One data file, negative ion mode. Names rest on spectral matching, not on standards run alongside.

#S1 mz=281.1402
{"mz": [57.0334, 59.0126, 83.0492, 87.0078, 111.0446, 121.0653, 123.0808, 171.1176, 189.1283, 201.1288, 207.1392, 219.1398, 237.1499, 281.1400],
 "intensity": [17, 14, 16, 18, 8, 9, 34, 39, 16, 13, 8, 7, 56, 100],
 "assignment": ["", "", "", "", "C6H7O2-", "C8H9O-", "C8H11O-", "C13H15-", "C13H17O- (C2H4O4 lost)", "C14H17O- (CH4O4 lost)", "C13H19O2- (C2H2O3 lost)", "C14H19O2- (CH2O3 lost)", "C14H21O3- (CO2 lost)", "C15H21O5- precursor"]}
Identity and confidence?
Likely formula C15H22O5 ([M-H]-, ion C15H21O5-). Class: Prenol lipids. Estimated probability 0.99. Energy setting: 27.5.
Possible structures for C15H22O5 [M-H]- (probability): CC(C=CC1(O)C2(C)COC1(C)CC(O)C2)=CC(=O)O 0.43; CC(C=CC1CC2(CO2)CC(CC(=O)O)O1)=CCCO 0.09; not listed 0.48

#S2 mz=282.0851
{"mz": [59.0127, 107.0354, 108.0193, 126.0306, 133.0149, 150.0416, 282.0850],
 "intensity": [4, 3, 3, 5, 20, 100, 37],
 "assignment": ["", "C3H7O4-", "", "C4H4N3O2-", "", "", "C10H12N5O5- precursor"]}
Best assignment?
C10H13N5O5, seen as [M-H]-. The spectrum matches Guanosine, n1c(N)[nH]c2c(ncn2C2OC(CO)C(O)C2O)c1=O (MSI level 2). Stereochemistry is not determined. Compound class: Purine nucleosides. Energy setting: 27.5.

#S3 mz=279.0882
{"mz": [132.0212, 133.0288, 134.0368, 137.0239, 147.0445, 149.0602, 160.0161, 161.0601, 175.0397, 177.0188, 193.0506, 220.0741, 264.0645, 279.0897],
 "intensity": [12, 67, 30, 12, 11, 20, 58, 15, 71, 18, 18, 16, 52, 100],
 "assignment": ["", "C8H5O2-", "C8H6O2-•", "C7H5O3-", "C9H7O2-", "C9H9O2-", "", "", "C10H7O3-", "C9H5O4-", "C10H9O4- (C4H6O2 lost)", "C12H12O4-•", "C13H12O6-•", "C14H15O6- precursor"]}
Annotation?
Likely formula C14H16O6 ([M-H]-, ion C14H15O6-). Class: Cinnamic acids and derivatives. Estimated probability 0.99. Energy setting: 27.5.

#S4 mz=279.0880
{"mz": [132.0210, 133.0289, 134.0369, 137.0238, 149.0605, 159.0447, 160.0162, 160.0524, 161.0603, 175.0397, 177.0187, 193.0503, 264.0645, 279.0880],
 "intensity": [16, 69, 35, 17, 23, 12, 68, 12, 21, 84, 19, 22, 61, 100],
 "assignment": ["", "C8H5O2-", "C8H6O2-•", "C7H5O3-", "C9H9O2-", "C10H7O2-", "", "C10H8O2-•", "C10H9O2-", "C10H7O3-", "", "C10H9O4- (C4H6O2 lost)", "C13H12O6-•", "C14H15O6- precursor"]}
Identity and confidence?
Likely formula C14H16O6 ([M-H]-, ion C14H15O6-). Class: Cinnamic acids and derivatives. Estimated probability 0.99. Energy setting: 27.5.

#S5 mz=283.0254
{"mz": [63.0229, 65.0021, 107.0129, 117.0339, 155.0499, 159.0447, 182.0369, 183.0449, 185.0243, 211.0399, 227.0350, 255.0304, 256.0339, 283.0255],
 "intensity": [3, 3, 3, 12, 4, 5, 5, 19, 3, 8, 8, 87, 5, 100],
 "assignment": ["", "", "", "", "", "", "", "C12H7O2- (C3O4 lost)", "", "C13H7O3- (C2O3 lost)", "C13H7O4- (C2O2 lost)", "", "", "C15H7O6- precursor"]}
Identity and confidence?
Likely formula C15H8O6 ([M-H]-, ion C15H7O6-). Estimated probability 0.99. Energy setting: 27.5.
Possible structures for C15H8O6 [M-H]- (probability): Lupinalbin A, O=c1c2c(O)cc(O)cc2oc2oc3cc(O)ccc3c12 0.05; 1,3,7-trihydroxy-[1]benzofuro[3,2-b]chromen-11-one, O=c1c2oc3ccc(O)cc3c2oc2cc(O)cc(O)c12 0.04; O=c1c(O)c(-c2ccc(O)cc2)oc2c3c(cc(O)c12)O3 (in silico) 0.03; not listed 0.88

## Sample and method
Species named by the depositors: Solidago canadensis
MS platform: Q Exactive
Project: Reference metabolome of Solidago canadensis, several tissues, redundant spectra removed
